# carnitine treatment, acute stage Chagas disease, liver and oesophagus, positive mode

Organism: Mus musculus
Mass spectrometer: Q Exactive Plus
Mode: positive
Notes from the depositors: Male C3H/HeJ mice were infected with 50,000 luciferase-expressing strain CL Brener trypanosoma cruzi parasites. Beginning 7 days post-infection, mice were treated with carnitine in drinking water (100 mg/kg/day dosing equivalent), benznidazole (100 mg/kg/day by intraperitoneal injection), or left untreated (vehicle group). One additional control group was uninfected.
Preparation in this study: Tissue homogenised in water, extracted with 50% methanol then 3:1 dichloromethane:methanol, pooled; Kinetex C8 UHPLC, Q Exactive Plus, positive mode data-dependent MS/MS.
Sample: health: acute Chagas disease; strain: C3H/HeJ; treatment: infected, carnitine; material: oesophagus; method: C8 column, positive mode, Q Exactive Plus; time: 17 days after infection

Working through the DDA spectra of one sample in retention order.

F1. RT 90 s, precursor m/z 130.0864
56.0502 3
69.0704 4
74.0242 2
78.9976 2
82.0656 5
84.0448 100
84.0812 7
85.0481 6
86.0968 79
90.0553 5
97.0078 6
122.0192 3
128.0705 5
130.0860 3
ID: The ion is C6H12NO2+. (p = 0.99).
Fragment ions: 69.0704 = C5H9+ (loss of CH3NO2); 82.0656 = C5H8N+ (loss of CH4O2); 84.0448 = C4H6NO+ (loss of C2H6O); 84.0812 = C5H10N+ (loss of CH2O2); 86.0968 = C5H12N+ (loss of CO2); 90.0553 = C3H8NO2+ (loss of C3H4); 130.0860 = precursor

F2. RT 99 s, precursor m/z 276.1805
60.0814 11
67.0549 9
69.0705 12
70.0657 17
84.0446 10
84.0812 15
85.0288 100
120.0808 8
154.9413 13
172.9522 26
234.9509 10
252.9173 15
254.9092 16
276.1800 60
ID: acylcarnitine; CAR 6:0;O; C13H25NO5; [M+H]+.
Fragment ions: 60.0814 = C3H10N+; 67.0549 = C5H7+; 69.0705 = C5H9+; 70.0657 = C4H8N+; 84.0446 = C4H6NO+ (loss of C9H20O4); 84.0812 = C5H10N+ (loss of C8H16O5); 85.0288 = C4H5O2+ (loss of C9H21NO3); 120.0808 = C8H10N+ (loss of C5H16O5); 276.1800 = precursor

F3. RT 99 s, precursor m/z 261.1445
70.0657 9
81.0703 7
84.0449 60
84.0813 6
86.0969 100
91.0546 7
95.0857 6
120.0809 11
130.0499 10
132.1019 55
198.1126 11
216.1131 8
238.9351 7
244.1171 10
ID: Formula C11H20N2O5, ion [M+H]+. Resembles gamma-Glutamylleucine (CC(C)CC(NC(=O)CCC(N)C(=O)O)C(=O)O) but not peak for peak; possibly an isomer. Class: Carboxylic acids and derivatives.
Fragment ions: 84.0449 = C4H6NO+ (loss of C7H15NO4); 86.0969 = C5H12N+ (loss of C6H9NO5); 130.0499 = C5H8NO3+ (loss of C6H13NO2); 132.1019 = C6H14NO2+ (loss of C5H7NO3); 198.1126 = C10H16NO3+ (loss of CH5NO2)

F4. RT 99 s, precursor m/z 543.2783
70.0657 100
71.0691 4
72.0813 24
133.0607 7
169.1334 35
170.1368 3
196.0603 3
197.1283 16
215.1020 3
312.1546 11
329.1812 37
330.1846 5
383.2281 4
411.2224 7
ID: Likely formula C23H38N6O9 ([M+H]+, ion C23H39N6O9+). Class: Polypeptides. (p = 0.99).
Ranked candidates for C23H38N6O9 [M+H]+: CC(C)C(N)C(=O)NC(CC(=O)O)C(=O)N1CCCC1C(=O)NC(C(=O)NC(CC(N)=O)C(=O)O)C(C)C (in silico) (20%); other (80%)
Fragment ions: 70.0657 = C4H8N+; 72.0813 = C4H10N+; 133.0607 = C4H9N2O3+; 169.1334 = C9H17N2O+; 197.1283 = C10H17N2O2+

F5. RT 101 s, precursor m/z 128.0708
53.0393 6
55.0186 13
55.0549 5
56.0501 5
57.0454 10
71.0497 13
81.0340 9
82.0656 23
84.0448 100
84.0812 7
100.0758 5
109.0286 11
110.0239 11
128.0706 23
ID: The ion is C6H10NO2+. (p = 1.00).
Fragment ions: 53.0393 = C4H5+ (loss of C2H5NO2); 55.0186 = C3H3O+ (loss of C3H7NO); 55.0549 = C4H7+ (loss of C2H3NO2); 56.0501 = C3H6N+ (loss of C3H4O2); 71.0497 = C4H7O+ (loss of C2H3NO); 81.0340 = C5H5O+ (loss of CH5NO); 82.0656 = C5H8N+ (loss of CH2O2); 84.0448 = C4H6NO+ (loss of C2H4O); 84.0812 = C5H10N+ (loss of CO2); 100.0758 = C5H10NO+ (loss of CO); 128.0706 = precursor

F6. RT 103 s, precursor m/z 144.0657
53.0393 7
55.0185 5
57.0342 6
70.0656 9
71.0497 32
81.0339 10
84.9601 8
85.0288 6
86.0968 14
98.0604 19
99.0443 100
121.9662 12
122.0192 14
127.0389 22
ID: The ion is C6H10NO3+. (p = 1.00).
Ranked candidates for C6H6O3 [M+NH4]+: 3-hydroxy-5-methylfuran-2-carbaldehyde, Cc1cc(O)c(C=O)o1 (8%); 2-methyl-5-methylenefuran-3,4-dione, C=C1OC(C)C(=O)C1=O (7%); other (85%)
Fragment ions: 53.0393 = C4H5+ (loss of C2H5NO3); 55.0185 = C3H3O+ (loss of C3H7NO2); 57.0342 = C3H5O+ (loss of C3H5NO2); 71.0497 = C4H7O+ (loss of C2H3NO2); 81.0339 = C5H5O+ (loss of CH5NO2); 85.0288 = C4H5O2+ (loss of C2H5NO); 99.0443 = C5H7O2+ (loss of CH3NO); 127.0389 = C6H7O3+ (loss of NH3)

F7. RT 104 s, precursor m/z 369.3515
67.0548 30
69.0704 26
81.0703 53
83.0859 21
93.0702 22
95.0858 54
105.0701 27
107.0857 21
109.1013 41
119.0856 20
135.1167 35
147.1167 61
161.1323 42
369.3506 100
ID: The ion is best explained as C27H45+.
Fragment ions: 67.0548 = C5H7+; 69.0704 = C5H9+; 81.0703 = C6H9+; 83.0859 = C6H11+; 93.0702 = C7H9+; 95.0858 = C7H11+; 105.0701 = C8H9+; 107.0857 = C8H11+; 109.1013 = C8H13+; 119.0856 = C9H11+; 135.1167 = C10H15+; 147.1167 = C11H15+; 161.1323 = C12H17+; 369.3506 = precursor

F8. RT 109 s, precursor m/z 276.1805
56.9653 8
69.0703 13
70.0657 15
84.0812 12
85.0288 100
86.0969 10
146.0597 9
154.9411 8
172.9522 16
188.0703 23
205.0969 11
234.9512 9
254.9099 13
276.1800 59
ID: Level 3: CAR 6:0;O | C13H25NO5 | [M+H]+.
Fragment ions: 69.0703 = C5H9+; 70.0657 = C4H8N+; 84.0812 = C5H10N+ (loss of C8H16O5); 85.0288 = C4H5O2+ (loss of C9H21NO3); 86.0969 = C5H12N+ (loss of C8H14O5); 146.0597 = C9H8NO+ (loss of C4H18O4); 276.1800 = precursor

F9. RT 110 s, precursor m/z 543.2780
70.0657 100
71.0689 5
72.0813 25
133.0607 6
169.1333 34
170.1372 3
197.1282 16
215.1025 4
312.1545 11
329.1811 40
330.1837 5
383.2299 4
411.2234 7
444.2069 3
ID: Likely formula C23H38N6O9 ([M+H]+, ion C23H39N6O9+). Class: Polypeptides. (p = 0.99).
Ranked candidates for C23H38N6O9 [M+H]+: CC(C)C(N)C(=O)NC(CC(=O)O)C(=O)N1CCCC1C(=O)NC(C(=O)NC(CC(N)=O)C(=O)O)C(C)C (in silico) (20%); other (80%)
Fragment ions: 70.0657 = C4H8N+; 72.0813 = C4H10N+; 133.0607 = C4H9N2O3+; 169.1333 = C9H17N2O+; 197.1282 = C10H17N2O2+; 215.1025 = C9H15N2O4+; 411.2234 = C19H31N4O6+ (loss of C4H8N2O3)

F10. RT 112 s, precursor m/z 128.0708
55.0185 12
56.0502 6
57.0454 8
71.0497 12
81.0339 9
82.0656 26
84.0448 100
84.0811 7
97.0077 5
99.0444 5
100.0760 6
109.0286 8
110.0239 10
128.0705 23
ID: The ion is C6H10NO2+. (p = 1.00).
Fragment ions: 55.0185 = C3H3O+ (loss of C3H7NO); 56.0502 = C3H6N+ (loss of C3H4O2); 71.0497 = C4H7O+ (loss of C2H3NO); 81.0339 = C5H5O+ (loss of CH5NO); 82.0656 = C5H8N+ (loss of CH2O2); 84.0448 = C4H6NO+ (loss of C2H4O); 84.0811 = C5H10N+ (loss of CO2); 99.0444 = C5H7O2+ (loss of CH3N); 100.0760 = C5H10NO+ (loss of CO); 128.0705 = precursor

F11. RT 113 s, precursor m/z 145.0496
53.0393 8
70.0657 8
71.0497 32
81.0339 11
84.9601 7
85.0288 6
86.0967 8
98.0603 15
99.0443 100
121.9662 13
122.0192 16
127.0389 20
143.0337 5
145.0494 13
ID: The ion is C6H9O4+. (p = 1.00).
Fragment ions: 53.0393 = C4H5+ (loss of C2H4O4); 71.0497 = C4H7O+ (loss of C2H2O3); 81.0339 = C5H5O+ (loss of CH2O2 + H2O); 85.0288 = C4H5O2+ (loss of C2H4O2); 99.0443 = C5H7O2+ (loss of CH2O2); 127.0389 = C6H7O3+ (loss of H2O); 145.0494 = precursor

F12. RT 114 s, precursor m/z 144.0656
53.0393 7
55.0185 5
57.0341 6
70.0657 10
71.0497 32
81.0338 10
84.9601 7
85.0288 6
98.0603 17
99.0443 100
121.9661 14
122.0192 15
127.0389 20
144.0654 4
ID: The ion is C6H10NO3+. (p = 1.00).
Ranked candidates for C6H6O3 [M+NH4]+: 3-hydroxy-5-methylfuran-2-carbaldehyde, Cc1cc(O)c(C=O)o1 (8%); 2-methyl-5-methylenefuran-3,4-dione, C=C1OC(C)C(=O)C1=O (7%); other (85%)
Fragment ions: 53.0393 = C4H5+ (loss of C2H5NO3); 55.0185 = C3H3O+ (loss of C3H7NO2); 57.0341 = C3H5O+ (loss of C3H5NO2); 71.0497 = C4H7O+ (loss of C2H3NO2); 81.0338 = C5H5O+ (loss of CH5NO2); 85.0288 = C4H5O2+ (loss of C2H5NO); 99.0443 = C5H7O2+ (loss of CH3NO); 127.0389 = C6H7O3+ (loss of NH3); 144.0654 = precursor

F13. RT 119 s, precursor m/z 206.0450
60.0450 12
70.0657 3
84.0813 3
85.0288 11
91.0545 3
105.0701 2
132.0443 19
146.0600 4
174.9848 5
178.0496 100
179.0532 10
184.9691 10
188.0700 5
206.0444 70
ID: Likely formula C10H7NO4 ([M+H]+, ion C10H8NO4+). (p = 0.93).
Ranked candidates for C10H7NO4 [M+H]+: xanthurenic acid, O=C(O)c1cc(O)c2cccc(O)c2n1 (49%); 6-hydroxykynurenic acid, O=C(O)c1cc(=O)c2cc(O)ccc2[nH]1 (4%); other (47%)
Fragment ions: 85.0288 = C4H5O2+ (loss of C6H3NO2); 132.0443 = C8H6NO+ (loss of C2H2O3); 178.0496 = C9H8NO3+ (loss of CO); 206.0444 = precursor

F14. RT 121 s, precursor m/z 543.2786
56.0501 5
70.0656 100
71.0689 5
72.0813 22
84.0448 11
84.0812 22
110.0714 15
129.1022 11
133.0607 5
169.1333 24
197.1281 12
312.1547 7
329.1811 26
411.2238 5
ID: Likely formula C23H38N6O9 ([M+H]+, ion C23H39N6O9+). (p = 0.97).
Ranked candidates for C23H38N6O9 [M+H]+: CC(C)C(N)C(=O)NC(CC(=O)O)C(=O)N1CCCC1C(=O)NC(C(=O)NC(CC(N)=O)C(=O)O)C(C)C (in silico) (15%); other (85%)
Fragment ions: 56.0501 = C3H6N+; 70.0656 = C4H8N+; 72.0813 = C4H10N+; 84.0448 = C4H6NO+; 84.0812 = C5H10N+; 110.0714 = C5H8N3+; 129.1022 = C6H13N2O+; 133.0607 = C4H9N2O3+; 169.1333 = C9H17N2O+; 197.1281 = C10H17N2O2+; 411.2238 = C19H31N4O6+ (loss of C4H8N2O3)

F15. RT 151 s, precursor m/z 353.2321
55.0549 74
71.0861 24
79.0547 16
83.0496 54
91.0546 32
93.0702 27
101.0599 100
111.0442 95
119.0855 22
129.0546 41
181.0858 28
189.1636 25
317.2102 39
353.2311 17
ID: The ion is C20H33O5+. (p = 1.00).
Fragment ions: 55.0549 = C4H7+; 71.0861 = C5H11+; 79.0547 = C6H7+; 83.0496 = C5H7O+; 91.0546 = C7H7+; 93.0702 = C7H9+; 101.0599 = C5H9O2+; 111.0442 = C6H7O2+; 119.0855 = C9H11+; 129.0546 = C6H9O3+; 181.0858 = C10H13O3+ (loss of C10H20O2); 189.1636 = C14H21+ (loss of C6H12O5); 317.2102 = C20H29O3+ (loss of 2 H2O); 353.2311 = precursor

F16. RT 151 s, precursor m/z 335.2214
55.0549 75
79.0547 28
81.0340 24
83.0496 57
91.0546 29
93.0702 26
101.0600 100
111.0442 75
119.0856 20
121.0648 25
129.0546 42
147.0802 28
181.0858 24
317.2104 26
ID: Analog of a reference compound (CCC=CCC(O)C=CC1C(O)CC2OC(=CCCCC(=O)O)CC21); mass difference -15.9949, -O. Formula C20H30O4, [M+H]+. Most simply one oxygen fewer (a deoxy form), position undetermined. Treat the relationship as a lead only.
Fragment ions: 55.0549 = C4H7+; 79.0547 = C6H7+; 83.0496 = C5H7O+; 91.0546 = C7H7+; 93.0702 = C7H9+; 101.0600 = C5H9O2+; 111.0442 = C6H7O2+; 119.0856 = C9H11+; 121.0648 = C8H9O+; 129.0546 = C6H9O3+; 147.0802 = C10H11O+ (loss of C10H20O3); 181.0858 = C10H13O3+ (loss of C10H18O); 317.2104 = C20H29O3+ (loss of H2O)

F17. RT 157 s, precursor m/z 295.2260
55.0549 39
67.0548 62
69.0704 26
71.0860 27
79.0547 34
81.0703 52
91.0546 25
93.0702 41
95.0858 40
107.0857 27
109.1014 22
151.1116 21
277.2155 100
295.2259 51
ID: The ion is C18H31O3+. (p = 1.00).
Fragment ions: 55.0549 = C4H7+; 67.0548 = C5H7+; 69.0704 = C5H9+; 71.0860 = C5H11+; 79.0547 = C6H7+; 81.0703 = C6H9+; 91.0546 = C7H7+; 93.0702 = C7H9+; 95.0858 = C7H11+; 107.0857 = C8H11+ (loss of C10H20O3); 109.1014 = C8H13+ (loss of C10H18O3); 151.1116 = C10H15O+ (loss of C8H16O2); 277.2155 = C18H29O2+ (loss of H2O); 295.2259 = precursor

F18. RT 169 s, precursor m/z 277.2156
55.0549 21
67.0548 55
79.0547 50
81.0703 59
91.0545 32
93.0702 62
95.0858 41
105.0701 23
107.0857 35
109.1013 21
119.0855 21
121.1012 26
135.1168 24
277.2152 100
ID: The ion is C18H29O2+. (p = 1.00).
Fragment ions: 55.0549 = C4H7+; 67.0548 = C5H7+; 79.0547 = C6H7+ (loss of C12H22O2); 81.0703 = C6H9+ (loss of C12H20O2); 91.0545 = C7H7+ (loss of C11H22O2); 93.0702 = C7H9+ (loss of C11H20O2); 95.0858 = C7H11+ (loss of C11H18O2); 105.0701 = C8H9+ (loss of C10H20O2); 107.0857 = C8H11+ (loss of C10H18O2); 109.1013 = C8H13+ (loss of C10H16O2); 119.0855 = C9H11+ (loss of C9H18O2); 121.1012 = C9H13+ (loss of C9H16O2); 135.1168 = C10H15+ (loss of C8H14O2); 277.2152 = precursor

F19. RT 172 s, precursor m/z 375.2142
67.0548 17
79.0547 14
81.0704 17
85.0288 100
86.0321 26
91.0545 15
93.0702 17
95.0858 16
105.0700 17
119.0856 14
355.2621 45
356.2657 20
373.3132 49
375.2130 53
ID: Likely formula C20H32O5 ([M+Na]+, ion C20H32NaO5+). (p = 0.96).
Fragment ions: 67.0548 = C5H7+; 79.0547 = C6H7+; 81.0704 = C6H9+; 85.0288 = C4H5O2+; 91.0545 = C7H7+; 93.0702 = C7H9+; 95.0858 = C7H11+; 105.0700 = C8H9+; 119.0856 = C9H11+; 375.2130 = precursor

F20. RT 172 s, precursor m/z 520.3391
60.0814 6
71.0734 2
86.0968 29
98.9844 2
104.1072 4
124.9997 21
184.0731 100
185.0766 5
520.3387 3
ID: LPC 18:2, C26H50NO7P, [M+H]+; lysophosphatidylcholine by its class-specific fragments.
Fragment ions: 60.0814 = C3H10N+; 86.0968 = C5H12N+; 104.1072 = C5H14NO+; 124.9997 = C2H6O4P+; 184.0731 = C5H15NO4P+; 520.3387 = precursor

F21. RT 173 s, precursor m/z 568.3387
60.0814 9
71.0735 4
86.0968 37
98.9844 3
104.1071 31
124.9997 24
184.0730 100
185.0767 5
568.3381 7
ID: [M+H]+ of LPC 22:6, C30H50NO7P (rule-based lipid annotation).
Fragment ions: 60.0814 = C3H10N+; 86.0968 = C5H12N+; 104.1071 = C5H14NO+; 124.9997 = C2H6O4P+; 184.0730 = C5H15NO4P+; 568.3381 = precursor

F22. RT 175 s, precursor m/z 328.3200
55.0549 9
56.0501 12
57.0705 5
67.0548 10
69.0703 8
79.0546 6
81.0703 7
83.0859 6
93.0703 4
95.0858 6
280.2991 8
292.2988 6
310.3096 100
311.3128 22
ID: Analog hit: SPB 17:1;O2 | [M+H]+ | delta +42.0470 | +C3H6. Likely C20H41NO2, observed as [M+H]+. Reads as C3H6 more (longer chain). Treat the relationship as a lead only.
Fragment ions: 55.0549 = C4H7+; 56.0501 = C3H6N+; 57.0705 = C4H9+; 67.0548 = C5H7+; 69.0703 = C5H9+; 79.0546 = C6H7+; 81.0703 = C6H9+; 83.0859 = C6H11+; 93.0703 = C7H9+; 95.0858 = C7H11+; 280.2991 = C19H38N+ (loss of CH4O2); 310.3096 = C20H40NO+ (loss of H2O)

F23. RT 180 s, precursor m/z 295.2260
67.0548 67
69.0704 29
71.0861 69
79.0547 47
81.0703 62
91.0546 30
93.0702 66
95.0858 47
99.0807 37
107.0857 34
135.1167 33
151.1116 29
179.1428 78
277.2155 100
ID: Likely formula C18H30O3 ([M+H]+, ion C18H31O3+). (p = 0.91).
Fragment ions: 67.0548 = C5H7+; 69.0704 = C5H9+; 71.0861 = C5H11+; 79.0547 = C6H7+; 81.0703 = C6H9+; 91.0546 = C7H7+; 93.0702 = C7H9+; 95.0858 = C7H11+; 99.0807 = C6H11O+ (loss of C12H20O2); 107.0857 = C8H11+ (loss of C10H20O3); 135.1167 = C10H15+ (loss of C8H16O3); 151.1116 = C10H15O+ (loss of C8H16O2); 179.1428 = C12H19O+ (loss of C6H12O2); 277.2155 = C18H29O2+ (loss of H2O)

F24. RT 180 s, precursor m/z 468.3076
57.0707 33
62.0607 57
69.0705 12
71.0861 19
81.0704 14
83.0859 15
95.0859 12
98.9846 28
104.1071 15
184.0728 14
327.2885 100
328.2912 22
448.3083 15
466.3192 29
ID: The ion is C22H47NO7P+. Class: Glycerophospholipids. (p = 1.00).
Fragment ions: 57.0707 = C4H9+; 62.0607 = C2H8NO+; 69.0705 = C5H9+; 71.0861 = C5H11+; 81.0704 = C6H9+; 83.0859 = C6H11+; 95.0859 = C7H11+; 98.9846 = H4O4P+; 104.1071 = C5H14NO+; 184.0728 = C5H15NO4P+; 327.2885 = C20H39O3+ (loss of C2H8NO4P)

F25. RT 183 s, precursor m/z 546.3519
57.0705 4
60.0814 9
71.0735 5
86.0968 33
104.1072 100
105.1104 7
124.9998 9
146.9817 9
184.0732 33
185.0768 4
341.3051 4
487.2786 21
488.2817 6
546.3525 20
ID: Tentative: LPC 18:0 (C26H54NO7P, [M+Na]+).
Fragment ions: 57.0705 = C4H9+; 60.0814 = C3H10N+; 86.0968 = C5H12N+; 104.1072 = C5H14NO+; 146.9817 = C2H5NaO4P+; 341.3051 = C21H41O3+; 487.2786 = C23H45NaO7P+ (loss of C3H9N); 546.3525 = precursor

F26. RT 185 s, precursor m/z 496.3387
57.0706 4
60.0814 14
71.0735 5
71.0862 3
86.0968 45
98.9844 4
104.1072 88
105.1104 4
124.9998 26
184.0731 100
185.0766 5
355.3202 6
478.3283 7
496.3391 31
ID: The ion is C24H51NO7P+. Class: Glycerophospholipids. (p = 1.00).
Fragment ions: 57.0706 = C4H9+; 60.0814 = C3H10N+; 86.0968 = C5H12N+; 104.1072 = C5H14NO+; 124.9998 = C2H6O4P+; 184.0731 = C5H15NO4P+; 355.3202 = C22H43O3+ (loss of C2H8NO4P); 478.3283 = C24H49NO6P+ (loss of H2O); 496.3391 = precursor

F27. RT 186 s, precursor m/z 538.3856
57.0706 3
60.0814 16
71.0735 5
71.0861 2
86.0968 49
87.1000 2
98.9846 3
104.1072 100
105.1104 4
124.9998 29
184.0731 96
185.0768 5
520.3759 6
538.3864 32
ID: Level 3: LPC 19:0 | C27H56NO7P | [M+H]+.
Fragment ions: 60.0814 = C3H10N+; 86.0968 = C5H12N+; 104.1072 = C5H14NO+; 124.9998 = C2H6O4P+; 184.0731 = C5H15NO4P+; 520.3759 = C27H55NO6P+ (loss of H2O); 538.3864 = precursor

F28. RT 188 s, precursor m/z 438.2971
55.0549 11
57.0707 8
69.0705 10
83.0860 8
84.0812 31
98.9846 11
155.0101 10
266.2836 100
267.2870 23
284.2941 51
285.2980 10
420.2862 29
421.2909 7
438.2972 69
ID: [M+H]+ of C21H44NO6P. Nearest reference: LPE O-16:1; the fit is partial. The chain is known only by its carbons and double bonds. (ether lysophosphatidylethanolamine).
Fragment ions: 83.0860 = C6H11+; 84.0812 = C5H10N+; 98.9846 = H4O4P+; 155.0101 = C3H8O5P+; 266.2836 = C18H36N+ (loss of C3H9O6P); 284.2941 = C18H38NO+ (loss of C3H7O5P); 420.2862 = C21H43NO5P+ (loss of H2O); 438.2972 = precursor

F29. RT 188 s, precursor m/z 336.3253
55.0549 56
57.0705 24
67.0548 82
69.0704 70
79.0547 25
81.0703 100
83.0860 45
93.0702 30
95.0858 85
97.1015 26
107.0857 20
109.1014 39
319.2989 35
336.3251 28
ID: The ion is C22H42NO+. (p = 0.99).
Fragment ions: 55.0549 = C4H7+; 57.0705 = C4H9+; 67.0548 = C5H7+; 69.0704 = C5H9+; 79.0547 = C6H7+; 81.0703 = C6H9+; 83.0860 = C6H11+; 93.0702 = C7H9+; 95.0858 = C7H11+; 97.1015 = C7H13+; 107.0857 = C8H11+; 109.1014 = C8H13+; 319.2989 = C22H39O+ (loss of NH3); 336.3251 = precursor

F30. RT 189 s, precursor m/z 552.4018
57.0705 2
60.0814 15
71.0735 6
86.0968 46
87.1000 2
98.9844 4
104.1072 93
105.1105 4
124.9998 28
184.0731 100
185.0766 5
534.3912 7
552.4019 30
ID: LPC 20:0, C28H58NO7P, [M+H]+; lysophosphatidylcholine by its class-specific fragments.
Fragment ions: 60.0814 = C3H10N+; 86.0968 = C5H12N+; 104.1072 = C5H14NO+; 124.9998 = C2H6O4P+; 184.0731 = C5H15NO4P+; 534.3912 = C28H57NO6P+ (loss of H2O); 552.4019 = precursor
